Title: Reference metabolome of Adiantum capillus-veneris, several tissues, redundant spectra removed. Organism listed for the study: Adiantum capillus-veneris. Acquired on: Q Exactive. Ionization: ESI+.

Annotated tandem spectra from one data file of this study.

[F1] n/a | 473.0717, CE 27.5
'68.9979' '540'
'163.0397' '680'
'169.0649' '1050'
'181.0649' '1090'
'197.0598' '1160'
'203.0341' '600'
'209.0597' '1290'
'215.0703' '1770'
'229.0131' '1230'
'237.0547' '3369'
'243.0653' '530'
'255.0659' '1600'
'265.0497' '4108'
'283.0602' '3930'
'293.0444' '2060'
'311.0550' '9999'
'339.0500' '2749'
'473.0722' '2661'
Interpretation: Composition C22H17O12+; not identified further.
Peaks:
- m/z 68.9979 C3HO2+
- m/z 163.0397 C9H7O3+
- m/z 169.0649 C12H9O+
- m/z 181.0649 C13H9O+
- m/z 197.0598 C13H9O2+
- m/z 203.0341 C11H7O4+
- m/z 209.0597 C14H9O2+
- m/z 215.0703 C13H11O3+
- m/z 237.0547 C15H9O3+
- m/z 243.0653 C14H11O4+
- m/z 255.0659 C15H11O4+
- m/z 265.0497 C16H9O4+
- m/z 283.0602 C16H11O5+
- m/z 293.0444 C17H9O5+
- m/z 311.0550 C17H11O6+
- m/z 339.0500 C18H11O7+
- m/z 473.0722 precursor

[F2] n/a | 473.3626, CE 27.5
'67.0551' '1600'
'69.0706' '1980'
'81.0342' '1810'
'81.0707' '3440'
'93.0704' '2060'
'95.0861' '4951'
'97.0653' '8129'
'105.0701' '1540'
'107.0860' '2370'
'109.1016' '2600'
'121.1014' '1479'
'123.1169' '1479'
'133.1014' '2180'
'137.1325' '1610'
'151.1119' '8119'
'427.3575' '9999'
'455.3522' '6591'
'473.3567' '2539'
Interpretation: Ion C30H49O4+, likely [M+H]+ of C30H48O4; structure open.
Peaks:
- m/z 67.0551 C5H7+
- m/z 69.0706 C5H9+
- m/z 81.0342 C5H5O+
- m/z 81.0707 C6H9+
- m/z 93.0704 C7H9+
- m/z 95.0861 C7H11+
- m/z 97.0653 C6H9O+
- m/z 105.0701 C8H9+
- m/z 107.0860 C8H11+
- m/z 109.1016 C8H13+
- m/z 121.1014 C9H13+
- m/z 123.1169 C9H15+
- m/z 133.1014 C10H13+
- m/z 137.1325 C10H17+
- m/z 151.1119 C10H15O+
- m/z 427.3575 C29H47O2+ (loss of CH2O2)
- m/z 455.3522 C30H47O3+ (loss of H2O)

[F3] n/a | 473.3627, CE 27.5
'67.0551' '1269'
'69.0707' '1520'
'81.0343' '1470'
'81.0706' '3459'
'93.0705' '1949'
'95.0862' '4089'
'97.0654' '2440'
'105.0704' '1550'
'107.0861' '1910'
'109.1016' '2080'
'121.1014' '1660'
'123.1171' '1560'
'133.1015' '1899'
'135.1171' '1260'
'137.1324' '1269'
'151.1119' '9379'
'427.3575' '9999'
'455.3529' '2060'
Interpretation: Ion C30H49O4+, likely [M+H]+ of C30H48O4; structure open.
Peaks:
- m/z 67.0551 C5H7+
- m/z 69.0707 C5H9+
- m/z 81.0343 C5H5O+
- m/z 81.0706 C6H9+
- m/z 93.0705 C7H9+
- m/z 95.0862 C7H11+
- m/z 97.0654 C6H9O+
- m/z 105.0704 C8H9+
- m/z 107.0861 C8H11+
- m/z 109.1016 C8H13+
- m/z 121.1014 C9H13+
- m/z 123.1171 C9H15+
- m/z 133.1015 C10H13+
- m/z 135.1171 C10H15+
- m/z 137.1324 C10H17+
- m/z 151.1119 C10H15O+
- m/z 427.3575 C29H47O2+ (loss of CH2O2)
- m/z 455.3529 C30H47O3+ (loss of H2O)

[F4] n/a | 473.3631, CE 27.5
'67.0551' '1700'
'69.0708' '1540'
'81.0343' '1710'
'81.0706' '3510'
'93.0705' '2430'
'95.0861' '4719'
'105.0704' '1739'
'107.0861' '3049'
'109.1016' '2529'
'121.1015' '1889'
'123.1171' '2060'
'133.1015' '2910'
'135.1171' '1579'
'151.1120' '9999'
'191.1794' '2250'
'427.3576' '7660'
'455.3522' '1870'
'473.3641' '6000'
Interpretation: Ion C30H49O4+, likely [M+H]+ of C30H48O4; structure open.
Peaks:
- m/z 67.0551 C5H7+
- m/z 69.0708 C5H9+
- m/z 81.0343 C5H5O+
- m/z 81.0706 C6H9+
- m/z 93.0705 C7H9+
- m/z 95.0861 C7H11+
- m/z 105.0704 C8H9+
- m/z 107.0861 C8H11+
- m/z 109.1016 C8H13+
- m/z 121.1015 C9H13+
- m/z 123.1171 C9H15+
- m/z 133.1015 C10H13+
- m/z 135.1171 C10H15+
- m/z 151.1120 C10H15O+
- m/z 191.1794 C14H23+
- m/z 427.3576 C29H47O2+ (loss of CH2O2)
- m/z 455.3522 C30H47O3+ (loss of H2O)
- m/z 473.3641 precursor

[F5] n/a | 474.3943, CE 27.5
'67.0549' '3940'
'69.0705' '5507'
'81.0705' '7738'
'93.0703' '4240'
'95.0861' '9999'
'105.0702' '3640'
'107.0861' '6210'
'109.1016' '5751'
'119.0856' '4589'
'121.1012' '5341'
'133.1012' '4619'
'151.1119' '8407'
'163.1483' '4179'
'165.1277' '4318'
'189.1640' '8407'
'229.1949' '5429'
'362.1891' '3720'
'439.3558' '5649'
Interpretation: Ion C30H52NO3+, likely [M+NH4]+ of C30H48O3; structure open.
Possible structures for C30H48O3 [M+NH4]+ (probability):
- Betulinic Acid, C=C(C)C1CCC2(C(=O)O)CCC3(C)C(CCC4C5(C)CCC(O)C(C)(C)C5CCC43C)C12, p=0.14
- Ganoderique acid Z, CC(=CCCC(C)C1CCC2(C)C3=C(CCC12C)C1(C)CCC(O)C(C)(C)C1CC3)C(=O)O, p=0.05
- Isomangiferolic acid, CC(=CCCC(C)C1CCC2(C)C3CCC4C(C)(C)C(O)CCC45CC35CCC12C)C(=O)O, p=0.05
- Bryonolic acid, CC1(C(=O)O)CCC2(C)CCC3(C)C4=C(CCC3(C)C2C1)C1(C)CCC(O)C(C)(C)C1CC4, p=0.04
- Trametenolic acid, CC(C)=CCCC(C(=O)O)C1CCC2(C)C3=C(CCC12C)C1(C)CCC(O)C(C)(C)C1CC3, p=0.03
- other, p=0.69
Peaks:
- m/z 67.0549 C5H7+
- m/z 69.0705 C5H9+
- m/z 81.0705 C6H9+
- m/z 93.0703 C7H9+
- m/z 95.0861 C7H11+
- m/z 105.0702 C8H9+
- m/z 107.0861 C8H11+
- m/z 109.1016 C8H13+
- m/z 119.0856 C9H11+
- m/z 121.1012 C9H13+
- m/z 133.1012 C10H13+
- m/z 151.1119 C10H15O+
- m/z 163.1483 C12H19+
- m/z 165.1277 C11H17O+
- m/z 189.1640 C14H21+
- m/z 229.1949 C17H25+

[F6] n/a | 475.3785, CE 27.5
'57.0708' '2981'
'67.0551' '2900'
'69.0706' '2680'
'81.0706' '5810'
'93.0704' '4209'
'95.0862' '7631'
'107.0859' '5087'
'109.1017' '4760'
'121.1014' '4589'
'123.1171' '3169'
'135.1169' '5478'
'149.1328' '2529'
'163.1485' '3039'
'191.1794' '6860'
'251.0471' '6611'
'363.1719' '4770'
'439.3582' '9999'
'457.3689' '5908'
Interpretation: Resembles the [M+H]+ spectrum of Dipterocarpol (CC(C)=CCCC(C)(O)C1CCC2(C)C1CCC1C3(C)CCC(=O)C(C)(C)C3CCC12C, m/z 443.3884); the precursor differs by +O2. (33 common, 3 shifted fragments) That gives C30H50O4 ([M+H]+). Suggests two more oxygens. The scaffold is a hypothesis.
Peaks:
- m/z 57.0708 C4H9+
- m/z 67.0551 C5H7+
- m/z 69.0706 C5H9+
- m/z 81.0706 C6H9+
- m/z 93.0704 C7H9+
- m/z 95.0862 C7H11+
- m/z 107.0859 C8H11+
- m/z 109.1017 C8H13+
- m/z 121.1014 C9H13+
- m/z 123.1171 C9H15+
- m/z 135.1169 C10H15+
- m/z 149.1328 C11H17+
- m/z 163.1485 C12H19+
- m/z 191.1794 C14H23+
- m/z 439.3582 C30H47O2+ (loss of 2 H2O)
- m/z 457.3689 C30H49O3+ (loss of H2O)

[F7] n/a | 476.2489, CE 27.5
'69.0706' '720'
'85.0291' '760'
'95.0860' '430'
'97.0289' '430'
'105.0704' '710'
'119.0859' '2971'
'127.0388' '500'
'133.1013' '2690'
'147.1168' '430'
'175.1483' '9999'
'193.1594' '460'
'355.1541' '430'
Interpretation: Ion C22H38NO10+, likely [M+NH4]+ of C22H34O10; structure open. Likely class: Prenol lipids.
Peaks:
- m/z 69.0706 C5H9+
- m/z 85.0291 C4H5O2+
- m/z 95.0860 C7H11+
- m/z 97.0289 C5H5O2+
- m/z 105.0704 C8H9+
- m/z 119.0859 C9H11+
- m/z 127.0388 C6H7O3+
- m/z 133.1013 C10H13+
- m/z 147.1168 C11H15+
- m/z 175.1483 C13H19+
- m/z 193.1594 C13H21O+

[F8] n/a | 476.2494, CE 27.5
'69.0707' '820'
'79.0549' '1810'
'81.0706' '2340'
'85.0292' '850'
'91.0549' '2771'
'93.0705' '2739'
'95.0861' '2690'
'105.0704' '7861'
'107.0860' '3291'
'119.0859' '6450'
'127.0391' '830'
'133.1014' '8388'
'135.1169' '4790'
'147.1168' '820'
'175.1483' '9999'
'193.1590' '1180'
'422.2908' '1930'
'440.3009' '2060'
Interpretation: Ion C22H38NO10+, likely [M+NH4]+ of C22H34O10; structure open.
Peaks:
- m/z 69.0707 C5H9+
- m/z 79.0549 C6H7+
- m/z 81.0706 C6H9+
- m/z 85.0292 C4H5O2+
- m/z 91.0549 C7H7+
- m/z 93.0705 C7H9+
- m/z 95.0861 C7H11+
- m/z 105.0704 C8H9+
- m/z 107.0860 C8H11+
- m/z 119.0859 C9H11+
- m/z 127.0391 C6H7O3+
- m/z 133.1014 C10H13+
- m/z 135.1169 C10H15+
- m/z 147.1168 C11H15+
- m/z 175.1483 C13H19+
- m/z 193.1590 C13H21O+

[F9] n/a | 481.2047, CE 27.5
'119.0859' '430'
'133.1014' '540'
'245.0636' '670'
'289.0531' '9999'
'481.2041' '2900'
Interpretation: Ion C22H34NaO10+, likely [M+Na]+ of C22H34O10; structure open.
Peaks:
- m/z 119.0859 C9H11+
- m/z 133.1014 C10H13+
- m/z 245.0636 C8H14NaO7+
- m/z 289.0531 C9H14NaO9+
- m/z 481.2041 precursor

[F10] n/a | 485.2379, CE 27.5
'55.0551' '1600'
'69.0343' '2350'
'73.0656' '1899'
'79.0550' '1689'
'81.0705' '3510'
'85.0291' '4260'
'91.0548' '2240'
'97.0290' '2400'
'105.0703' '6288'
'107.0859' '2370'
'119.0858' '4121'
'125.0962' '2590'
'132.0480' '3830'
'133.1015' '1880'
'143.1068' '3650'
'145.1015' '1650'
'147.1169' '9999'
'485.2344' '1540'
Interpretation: Composition C24H37O10+; not identified further.
Peaks:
- m/z 55.0551 C4H7+
- m/z 69.0343 C4H5O+
- m/z 73.0656 C4H9O+
- m/z 79.0550 C6H7+
- m/z 81.0705 C6H9+
- m/z 85.0291 C4H5O2+
- m/z 91.0548 C7H7+
- m/z 97.0290 C5H5O2+
- m/z 105.0703 C8H9+
- m/z 107.0859 C8H11+
- m/z 119.0858 C9H11+
- m/z 125.0962 C8H13O+
- m/z 133.1015 C10H13+
- m/z 143.1068 C8H15O2+
- m/z 145.1015 C11H13+
- m/z 147.1169 C11H15+
- m/z 485.2344 precursor

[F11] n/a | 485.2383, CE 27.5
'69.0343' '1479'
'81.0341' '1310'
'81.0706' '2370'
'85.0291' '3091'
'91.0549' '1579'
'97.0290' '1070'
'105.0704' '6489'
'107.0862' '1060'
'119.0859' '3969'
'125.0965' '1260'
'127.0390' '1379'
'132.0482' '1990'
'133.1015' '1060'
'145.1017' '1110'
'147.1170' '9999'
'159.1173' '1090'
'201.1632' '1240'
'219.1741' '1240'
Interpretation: Composition C24H37O10+; not identified further.
Peaks:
- m/z 69.0343 C4H5O+
- m/z 81.0341 C5H5O+
- m/z 81.0706 C6H9+
- m/z 85.0291 C4H5O2+
- m/z 91.0549 C7H7+
- m/z 97.0290 C5H5O2+
- m/z 105.0704 C8H9+
- m/z 107.0862 C8H11+
- m/z 119.0859 C9H11+
- m/z 125.0965 C8H13O+
- m/z 127.0390 C6H7O3+
- m/z 133.1015 C10H13+
- m/z 145.1017 C11H13+
- m/z 147.1170 C11H15+
- m/z 159.1173 C12H15+
- m/z 219.1741 C15H23O+

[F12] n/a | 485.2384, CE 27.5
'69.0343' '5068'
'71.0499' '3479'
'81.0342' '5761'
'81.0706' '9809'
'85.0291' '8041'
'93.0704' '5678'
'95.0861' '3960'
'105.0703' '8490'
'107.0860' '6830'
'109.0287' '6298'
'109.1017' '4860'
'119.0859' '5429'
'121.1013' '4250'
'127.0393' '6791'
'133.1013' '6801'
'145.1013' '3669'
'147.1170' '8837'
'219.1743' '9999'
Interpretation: Composition C24H37O10+; not identified further.
Peaks:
- m/z 69.0343 C4H5O+
- m/z 71.0499 C4H7O+
- m/z 81.0342 C5H5O+
- m/z 81.0706 C6H9+
- m/z 85.0291 C4H5O2+
- m/z 93.0704 C7H9+
- m/z 95.0861 C7H11+
- m/z 105.0703 C8H9+
- m/z 107.0860 C8H11+
- m/z 109.0287 C6H5O2+
- m/z 109.1017 C8H13+
- m/z 119.0859 C9H11+
- m/z 121.1013 C9H13+
- m/z 127.0393 C6H7O3+
- m/z 133.1013 C10H13+
- m/z 145.1013 C11H13+
- m/z 147.1170 C11H15+
- m/z 219.1743 C15H23O+

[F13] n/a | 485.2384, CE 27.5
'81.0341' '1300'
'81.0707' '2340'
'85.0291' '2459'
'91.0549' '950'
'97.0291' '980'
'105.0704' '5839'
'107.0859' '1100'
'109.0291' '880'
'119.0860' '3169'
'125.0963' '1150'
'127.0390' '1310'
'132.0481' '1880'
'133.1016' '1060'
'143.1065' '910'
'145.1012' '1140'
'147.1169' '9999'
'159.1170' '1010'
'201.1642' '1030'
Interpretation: Composition C24H37O10+; not identified further.
Peaks:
- m/z 81.0341 C5H5O+
- m/z 81.0707 C6H9+
- m/z 85.0291 C4H5O2+
- m/z 91.0549 C7H7+
- m/z 97.0291 C5H5O2+
- m/z 105.0704 C8H9+
- m/z 107.0859 C8H11+
- m/z 109.0291 C6H5O2+
- m/z 119.0860 C9H11+
- m/z 125.0963 C8H13O+
- m/z 127.0390 C6H7O3+
- m/z 133.1016 C10H13+
- m/z 143.1065 C8H15O2+
- m/z 145.1012 C11H13+
- m/z 147.1169 C11H15+
- m/z 159.1170 C12H15+
- m/z 201.1642 C15H21+

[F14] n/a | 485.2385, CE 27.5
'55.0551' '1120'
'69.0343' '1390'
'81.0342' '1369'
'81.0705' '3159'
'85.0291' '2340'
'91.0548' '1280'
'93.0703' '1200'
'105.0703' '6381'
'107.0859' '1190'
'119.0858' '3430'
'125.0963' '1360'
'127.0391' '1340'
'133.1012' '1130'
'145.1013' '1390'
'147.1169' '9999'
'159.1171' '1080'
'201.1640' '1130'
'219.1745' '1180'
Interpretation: Composition C24H37O10+; not identified further.
Peaks:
- m/z 55.0551 C4H7+
- m/z 69.0343 C4H5O+
- m/z 81.0342 C5H5O+
- m/z 81.0705 C6H9+
- m/z 85.0291 C4H5O2+
- m/z 91.0548 C7H7+
- m/z 93.0703 C7H9+
- m/z 105.0703 C8H9+
- m/z 107.0859 C8H11+
- m/z 119.0858 C9H11+
- m/z 125.0963 C8H13O+
- m/z 127.0391 C6H7O3+
- m/z 133.1012 C10H13+
- m/z 145.1013 C11H13+
- m/z 147.1169 C11H15+
- m/z 159.1171 C12H15+
- m/z 201.1640 C15H21+
- m/z 219.1745 C15H23O+

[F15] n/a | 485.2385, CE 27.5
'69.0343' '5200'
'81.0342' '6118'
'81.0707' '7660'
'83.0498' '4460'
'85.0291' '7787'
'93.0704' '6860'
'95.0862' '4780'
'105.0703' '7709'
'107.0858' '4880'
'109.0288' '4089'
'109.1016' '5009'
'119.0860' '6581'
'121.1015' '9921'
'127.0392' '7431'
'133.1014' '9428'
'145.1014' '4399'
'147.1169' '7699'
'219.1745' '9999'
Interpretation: Composition C24H37O10+; not identified further.
Peaks:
- m/z 69.0343 C4H5O+
- m/z 81.0342 C5H5O+
- m/z 81.0707 C6H9+
- m/z 83.0498 C5H7O+
- m/z 85.0291 C4H5O2+
- m/z 93.0704 C7H9+
- m/z 95.0862 C7H11+
- m/z 105.0703 C8H9+
- m/z 107.0858 C8H11+
- m/z 109.0288 C6H5O2+
- m/z 109.1016 C8H13+
- m/z 119.0860 C9H11+
- m/z 121.1015 C9H13+
- m/z 127.0392 C6H7O3+
- m/z 133.1014 C10H13+
- m/z 145.1014 C11H13+
- m/z 147.1169 C11H15+
- m/z 219.1745 C15H23O+

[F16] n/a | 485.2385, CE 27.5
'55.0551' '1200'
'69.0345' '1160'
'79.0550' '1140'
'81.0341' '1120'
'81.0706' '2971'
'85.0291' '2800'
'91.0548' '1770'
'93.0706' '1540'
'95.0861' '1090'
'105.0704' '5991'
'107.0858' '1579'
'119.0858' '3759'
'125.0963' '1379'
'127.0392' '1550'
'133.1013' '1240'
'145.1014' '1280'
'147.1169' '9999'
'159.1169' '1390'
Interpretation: Composition C24H37O10+; not identified further.
Peaks:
- m/z 55.0551 C4H7+
- m/z 69.0345 C4H5O+
- m/z 79.0550 C6H7+
- m/z 81.0341 C5H5O+
- m/z 81.0706 C6H9+
- m/z 85.0291 C4H5O2+
- m/z 91.0548 C7H7+
- m/z 93.0706 C7H9+
- m/z 95.0861 C7H11+
- m/z 105.0704 C8H9+
- m/z 107.0858 C8H11+
- m/z 119.0858 C9H11+
- m/z 125.0963 C8H13O+
- m/z 127.0392 C6H7O3+
- m/z 133.1013 C10H13+
- m/z 145.1014 C11H13+
- m/z 147.1169 C11H15+
- m/z 159.1169 C12H15+

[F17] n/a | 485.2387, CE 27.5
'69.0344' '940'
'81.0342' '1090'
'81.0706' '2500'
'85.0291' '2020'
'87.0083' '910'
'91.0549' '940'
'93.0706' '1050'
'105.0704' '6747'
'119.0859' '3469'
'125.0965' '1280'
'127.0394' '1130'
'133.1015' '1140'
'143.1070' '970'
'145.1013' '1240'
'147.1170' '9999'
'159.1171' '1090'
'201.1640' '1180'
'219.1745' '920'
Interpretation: Composition C24H37O10+; not identified further.
Peaks:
- m/z 69.0344 C4H5O+
- m/z 81.0342 C5H5O+
- m/z 81.0706 C6H9+
- m/z 85.0291 C4H5O2+
- m/z 87.0083 C3H3O3+
- m/z 91.0549 C7H7+
- m/z 93.0706 C7H9+
- m/z 105.0704 C8H9+
- m/z 119.0859 C9H11+
- m/z 125.0965 C8H13O+
- m/z 127.0394 C6H7O3+
- m/z 133.1015 C10H13+
- m/z 143.1070 C8H15O2+
- m/z 145.1013 C11H13+
- m/z 147.1170 C11H15+
- m/z 159.1171 C12H15+
- m/z 201.1640 C15H21+
- m/z 219.1745 C15H23O+

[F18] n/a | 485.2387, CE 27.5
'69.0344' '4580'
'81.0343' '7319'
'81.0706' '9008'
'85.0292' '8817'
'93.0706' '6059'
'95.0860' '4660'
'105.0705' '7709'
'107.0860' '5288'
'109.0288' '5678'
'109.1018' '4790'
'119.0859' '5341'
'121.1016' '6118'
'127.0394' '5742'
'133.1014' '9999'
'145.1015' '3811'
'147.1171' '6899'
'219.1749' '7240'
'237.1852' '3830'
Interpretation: Composition C24H37O10+; not identified further.
Peaks:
- m/z 69.0344 C4H5O+
- m/z 81.0343 C5H5O+
- m/z 81.0706 C6H9+
- m/z 85.0292 C4H5O2+
- m/z 93.0706 C7H9+
- m/z 95.0860 C7H11+
- m/z 105.0705 C8H9+
- m/z 107.0860 C8H11+
- m/z 109.0288 C6H5O2+
- m/z 109.1018 C8H13+
- m/z 119.0859 C9H11+
- m/z 121.1016 C9H13+
- m/z 127.0394 C6H7O3+
- m/z 133.1014 C10H13+
- m/z 145.1015 C11H13+
- m/z 147.1171 C11H15+
- m/z 219.1749 C15H23O+
- m/z 237.1852 C15H25O2+

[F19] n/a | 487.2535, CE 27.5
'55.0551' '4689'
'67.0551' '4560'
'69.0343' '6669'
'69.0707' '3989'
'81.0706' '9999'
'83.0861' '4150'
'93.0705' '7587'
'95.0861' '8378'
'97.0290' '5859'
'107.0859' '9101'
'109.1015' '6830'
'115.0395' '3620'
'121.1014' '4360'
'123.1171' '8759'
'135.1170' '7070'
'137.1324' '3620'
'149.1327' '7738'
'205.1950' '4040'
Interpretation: Composition C24H39O10+; not identified further.
Peaks:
- m/z 55.0551 C4H7+
- m/z 67.0551 C5H7+
- m/z 69.0343 C4H5O+
- m/z 69.0707 C5H9+
- m/z 81.0706 C6H9+
- m/z 83.0861 C6H11+
- m/z 93.0705 C7H9+
- m/z 95.0861 C7H11+
- m/z 97.0290 C5H5O2+
- m/z 107.0859 C8H11+
- m/z 109.1015 C8H13+
- m/z 115.0395 C5H7O3+
- m/z 121.1014 C9H13+
- m/z 123.1171 C9H15+
- m/z 135.1170 C10H15+
- m/z 137.1324 C10H17+
- m/z 149.1327 C11H17+
- m/z 205.1950 C15H25+

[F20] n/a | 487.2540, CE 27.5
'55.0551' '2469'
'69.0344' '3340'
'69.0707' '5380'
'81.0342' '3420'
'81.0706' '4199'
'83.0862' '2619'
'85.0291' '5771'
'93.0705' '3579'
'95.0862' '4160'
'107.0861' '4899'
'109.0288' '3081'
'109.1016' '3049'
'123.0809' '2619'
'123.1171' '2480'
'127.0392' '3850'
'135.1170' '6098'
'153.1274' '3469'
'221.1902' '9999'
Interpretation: Composition C24H39O10+; not identified further.
Peaks:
- m/z 55.0551 C4H7+
- m/z 69.0344 C4H5O+
- m/z 69.0707 C5H9+
- m/z 81.0342 C5H5O+
- m/z 81.0706 C6H9+
- m/z 83.0862 C6H11+
- m/z 85.0291 C4H5O2+
- m/z 93.0705 C7H9+
- m/z 95.0862 C7H11+
- m/z 107.0861 C8H11+
- m/z 109.0288 C6H5O2+
- m/z 109.1016 C8H13+
- m/z 123.0809 C8H11O+
- m/z 123.1171 C9H15+
- m/z 127.0392 C6H7O3+
- m/z 135.1170 C10H15+
- m/z 153.1274 C10H17O+
- m/z 221.1902 C15H25O+

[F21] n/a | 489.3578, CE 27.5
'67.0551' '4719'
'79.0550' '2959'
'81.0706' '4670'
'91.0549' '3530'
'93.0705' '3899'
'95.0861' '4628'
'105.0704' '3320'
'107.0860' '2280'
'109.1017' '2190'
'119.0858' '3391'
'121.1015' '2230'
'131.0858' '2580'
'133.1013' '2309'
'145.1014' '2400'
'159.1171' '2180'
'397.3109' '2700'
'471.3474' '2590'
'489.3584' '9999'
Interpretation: Composition C30H49O5+; not identified further.
Peaks:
- m/z 67.0551 C5H7+
- m/z 79.0550 C6H7+
- m/z 81.0706 C6H9+
- m/z 91.0549 C7H7+
- m/z 93.0705 C7H9+
- m/z 95.0861 C7H11+
- m/z 105.0704 C8H9+
- m/z 107.0860 C8H11+
- m/z 109.1017 C8H13+
- m/z 119.0858 C9H11+
- m/z 121.1015 C9H13+
- m/z 131.0858 C10H11+
- m/z 133.1013 C10H13+
- m/z 145.1014 C11H13+
- m/z 159.1171 C12H15+
- m/z 397.3109 C27H41O2+ (loss of C3H8O3)
- m/z 471.3474 C30H47O4+ (loss of H2O)
- m/z 489.3584 precursor

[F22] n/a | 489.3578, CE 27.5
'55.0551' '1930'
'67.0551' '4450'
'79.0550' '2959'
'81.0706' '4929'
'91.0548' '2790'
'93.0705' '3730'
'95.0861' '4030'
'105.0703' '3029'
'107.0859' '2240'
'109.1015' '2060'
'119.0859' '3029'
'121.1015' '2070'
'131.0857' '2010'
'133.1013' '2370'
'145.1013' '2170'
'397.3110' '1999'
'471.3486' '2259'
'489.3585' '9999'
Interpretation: Composition C30H49O5+; not identified further.
Peaks:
- m/z 55.0551 C4H7+
- m/z 67.0551 C5H7+
- m/z 79.0550 C6H7+
- m/z 81.0706 C6H9+
- m/z 91.0548 C7H7+
- m/z 93.0705 C7H9+
- m/z 95.0861 C7H11+
- m/z 105.0703 C8H9+
- m/z 107.0859 C8H11+
- m/z 109.1015 C8H13+
- m/z 119.0859 C9H11+
- m/z 121.1015 C9H13+
- m/z 131.0857 C10H11+
- m/z 133.1013 C10H13+
- m/z 145.1013 C11H13+
- m/z 397.3110 C27H41O2+ (loss of C3H8O3)
- m/z 471.3486 C30H47O4+ (loss of H2O)
- m/z 489.3585 precursor

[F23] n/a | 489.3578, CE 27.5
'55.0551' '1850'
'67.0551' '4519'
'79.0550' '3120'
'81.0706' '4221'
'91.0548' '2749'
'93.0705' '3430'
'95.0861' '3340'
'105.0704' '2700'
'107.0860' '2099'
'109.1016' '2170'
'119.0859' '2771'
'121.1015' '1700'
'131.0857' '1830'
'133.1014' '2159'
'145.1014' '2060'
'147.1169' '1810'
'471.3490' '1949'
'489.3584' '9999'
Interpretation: Composition C30H49O5+; not identified further.
Peaks:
- m/z 55.0551 C4H7+
- m/z 67.0551 C5H7+
- m/z 79.0550 C6H7+
- m/z 81.0706 C6H9+
- m/z 91.0548 C7H7+
- m/z 93.0705 C7H9+
- m/z 95.0861 C7H11+
- m/z 105.0704 C8H9+
- m/z 107.0860 C8H11+
- m/z 109.1016 C8H13+
- m/z 119.0859 C9H11+
- m/z 121.1015 C9H13+
- m/z 131.0857 C10H11+
- m/z 133.1014 C10H13+
- m/z 145.1014 C11H13+
- m/z 147.1169 C11H15+
- m/z 471.3490 C30H47O4+ (loss of H2O)
- m/z 489.3584 precursor

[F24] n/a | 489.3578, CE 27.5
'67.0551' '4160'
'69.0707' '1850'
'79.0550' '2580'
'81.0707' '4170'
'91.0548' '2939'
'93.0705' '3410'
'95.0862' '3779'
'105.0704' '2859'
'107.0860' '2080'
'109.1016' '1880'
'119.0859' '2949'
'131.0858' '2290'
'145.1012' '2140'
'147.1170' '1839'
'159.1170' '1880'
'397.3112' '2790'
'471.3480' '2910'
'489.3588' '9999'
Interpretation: Composition C30H49O5+; not identified further.
Peaks:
- m/z 67.0551 C5H7+
- m/z 69.0707 C5H9+
- m/z 79.0550 C6H7+
- m/z 81.0707 C6H9+
- m/z 91.0548 C7H7+
- m/z 93.0705 C7H9+
- m/z 95.0862 C7H11+
- m/z 105.0704 C8H9+
- m/z 107.0860 C8H11+
- m/z 109.1016 C8H13+
- m/z 119.0859 C9H11+
- m/z 131.0858 C10H11+
- m/z 145.1012 C11H13+
- m/z 147.1170 C11H15+
- m/z 159.1170 C12H15+
- m/z 397.3112 C27H41O2+ (loss of C3H8O3)
- m/z 471.3480 C30H47O4+ (loss of H2O)
- m/z 489.3588 precursor

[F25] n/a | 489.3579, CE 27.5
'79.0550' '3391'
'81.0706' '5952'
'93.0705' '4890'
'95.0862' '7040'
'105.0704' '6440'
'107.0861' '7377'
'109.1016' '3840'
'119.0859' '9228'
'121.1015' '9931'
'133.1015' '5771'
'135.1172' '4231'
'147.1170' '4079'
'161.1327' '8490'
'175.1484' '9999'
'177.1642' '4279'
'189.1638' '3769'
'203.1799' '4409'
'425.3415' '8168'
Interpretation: Composition C30H49O5+; not identified further.
Peaks:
- m/z 79.0550 C6H7+
- m/z 81.0706 C6H9+
- m/z 93.0705 C7H9+
- m/z 95.0862 C7H11+
- m/z 105.0704 C8H9+
- m/z 107.0861 C8H11+
- m/z 109.1016 C8H13+
- m/z 119.0859 C9H11+
- m/z 121.1015 C9H13+
- m/z 133.1015 C10H13+
- m/z 135.1172 C10H15+
- m/z 147.1170 C11H15+
- m/z 161.1327 C12H17+
- m/z 175.1484 C13H19+
- m/z 177.1642 C13H21+
- m/z 189.1638 C14H21+
- m/z 203.1799 C15H23+
- m/z 425.3415 C29H45O2+ (loss of CH2O2 + H2O)

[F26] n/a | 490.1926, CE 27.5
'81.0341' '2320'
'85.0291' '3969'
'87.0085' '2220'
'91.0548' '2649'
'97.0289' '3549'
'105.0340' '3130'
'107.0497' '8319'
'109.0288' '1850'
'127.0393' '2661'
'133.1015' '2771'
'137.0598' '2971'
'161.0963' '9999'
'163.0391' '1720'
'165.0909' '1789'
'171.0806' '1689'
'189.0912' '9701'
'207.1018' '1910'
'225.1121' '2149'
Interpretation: Ion C21H32NO12+, likely [M+NH4]+ of C21H28O12; structure open.
Peaks:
- m/z 81.0341 C5H5O+
- m/z 85.0291 C4H5O2+
- m/z 87.0085 C3H3O3+
- m/z 91.0548 C7H7+
- m/z 97.0289 C5H5O2+
- m/z 105.0340 C7H5O+
- m/z 107.0497 C7H7O+
- m/z 109.0288 C6H5O2+
- m/z 127.0393 C6H7O3+
- m/z 133.1015 C10H13+
- m/z 137.0598 C8H9O2+
- m/z 161.0963 C11H13O+
- m/z 163.0391 C9H7O3+
- m/z 165.0909 C10H13O2+
- m/z 171.0806 C12H11O+
- m/z 189.0912 C12H13O2+
- m/z 207.1018 C12H15O3+
- m/z 225.1121 C12H17O4+

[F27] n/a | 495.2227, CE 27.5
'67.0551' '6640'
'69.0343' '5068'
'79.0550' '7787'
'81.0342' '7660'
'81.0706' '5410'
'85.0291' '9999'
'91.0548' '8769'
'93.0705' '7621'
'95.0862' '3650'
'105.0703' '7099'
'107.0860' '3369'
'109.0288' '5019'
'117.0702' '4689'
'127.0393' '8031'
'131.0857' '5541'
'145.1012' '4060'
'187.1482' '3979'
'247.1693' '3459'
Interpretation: Composition C25H35O10+; not identified further.
Peaks:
- m/z 67.0551 C5H7+
- m/z 69.0343 C4H5O+
- m/z 79.0550 C6H7+
- m/z 81.0342 C5H5O+
- m/z 81.0706 C6H9+
- m/z 85.0291 C4H5O2+
- m/z 91.0548 C7H7+
- m/z 93.0705 C7H9+
- m/z 95.0862 C7H11+
- m/z 105.0703 C8H9+
- m/z 107.0860 C8H11+
- m/z 109.0288 C6H5O2+
- m/z 117.0702 C9H9+
- m/z 127.0393 C6H7O3+
- m/z 131.0857 C10H11+
- m/z 145.1012 C11H13+
- m/z 187.1482 C14H19+
- m/z 247.1693 C16H23O2+

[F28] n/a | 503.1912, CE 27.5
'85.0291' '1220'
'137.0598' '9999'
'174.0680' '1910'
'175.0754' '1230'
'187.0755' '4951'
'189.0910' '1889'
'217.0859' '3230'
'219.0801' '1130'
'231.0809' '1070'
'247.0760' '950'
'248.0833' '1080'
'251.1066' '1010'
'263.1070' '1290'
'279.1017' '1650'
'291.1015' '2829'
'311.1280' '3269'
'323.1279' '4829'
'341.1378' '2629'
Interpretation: Composition C26H31O10+; not identified further. Likely class: 2-arylbenzofuran flavonoids.
Peaks:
- m/z 85.0291 C4H5O2+
- m/z 137.0598 C8H9O2+
- m/z 174.0680 C11H10O2+•
- m/z 175.0754 C11H11O2+
- m/z 187.0755 C12H11O2+
- m/z 189.0910 C12H13O2+
- m/z 217.0859 C13H13O3+
- m/z 219.0801 C16H11O+
- m/z 231.0809 C17H11O+
- m/z 247.0760 C17H11O2+
- m/z 248.0833 C17H12O2+•
- m/z 251.1066 C17H15O2+
- m/z 263.1070 C18H15O2+
- m/z 279.1017 C18H15O3+
- m/z 291.1015 C19H15O3+
- m/z 311.1280 C19H19O4+
- m/z 323.1279 C20H19O4+

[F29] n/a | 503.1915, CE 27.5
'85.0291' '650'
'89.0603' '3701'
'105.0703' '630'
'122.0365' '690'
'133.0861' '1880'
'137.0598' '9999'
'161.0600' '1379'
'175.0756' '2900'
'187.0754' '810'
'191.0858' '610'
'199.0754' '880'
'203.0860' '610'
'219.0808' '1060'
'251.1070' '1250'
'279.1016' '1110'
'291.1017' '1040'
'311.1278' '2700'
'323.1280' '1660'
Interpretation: Composition C26H31O10+; not identified further.
Peaks:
- m/z 85.0291 C4H5O2+
- m/z 89.0603 C4H9O2+
- m/z 105.0703 C8H9+
- m/z 133.0861 C6H13O3+
- m/z 137.0598 C8H9O2+
- m/z 161.0600 C10H9O2+
- m/z 175.0756 C11H11O2+
- m/z 187.0754 C12H11O2+
- m/z 191.0858 C15H11+
- m/z 199.0754 C13H11O2+
- m/z 203.0860 C16H11+
- m/z 219.0808 C16H11O+
- m/z 251.1070 C17H15O2+
- m/z 279.1016 C18H15O3+
- m/z 291.1017 C19H15O3+
- m/z 311.1278 C19H19O4+
- m/z 323.1280 C20H19O4+
